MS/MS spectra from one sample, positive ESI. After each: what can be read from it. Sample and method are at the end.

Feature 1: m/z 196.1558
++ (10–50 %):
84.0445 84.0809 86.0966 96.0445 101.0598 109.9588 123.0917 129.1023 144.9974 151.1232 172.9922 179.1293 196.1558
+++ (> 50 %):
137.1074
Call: Ion formula C9H18N5+; adduct and structure open. RT = 22 s.
Ranked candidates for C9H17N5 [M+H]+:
- 2-[4-(5-methyl-1H-imidazol-4-yl)butyl]guanidine, Cc1[nH]cnc1CCCCN=C(N)N (0.15)
- N=C(N)NCCCCCc1cnc[nH]1 (in silico) (0.12)
- other (0.73)

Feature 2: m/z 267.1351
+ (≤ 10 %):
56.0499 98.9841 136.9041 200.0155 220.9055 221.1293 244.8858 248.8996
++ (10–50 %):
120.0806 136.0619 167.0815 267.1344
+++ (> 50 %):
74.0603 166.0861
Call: Ion C13H19N2O4+, likely [M+H]+ of C13H18N2O4; structure open. RT = 61 s.
Ranked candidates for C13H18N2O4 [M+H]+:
- H-Thr-Phe-OH, CC(O)C(N)C(=O)NC(Cc1ccccc1)C(=O)O (0.21)
- other (0.79)

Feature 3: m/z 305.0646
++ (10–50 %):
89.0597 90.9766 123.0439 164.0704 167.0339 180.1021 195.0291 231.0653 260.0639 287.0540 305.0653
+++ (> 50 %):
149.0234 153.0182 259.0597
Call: Tentative: Taxifolin (C15H12O7, [M+H]+), O=C1c2c(O)cc(O)cc2OC(c2ccc(O)c(O)c2)C1O, or a close isomer. Ambiguous: 2-(3,4-dihydroxyphenyl)-3,5,7-trihydroxy-2,3-dihydrochromen-4-one (O=C1C(O)c2c(O)cc(O)cc2OC1c1ccc(O)c(O)c1) fits too. RT = 148 s

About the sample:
Species: Rattus norvegicus
MS platform: Q Exactive
This injection: material: feces
Project: ONR RatStudy
MassIVE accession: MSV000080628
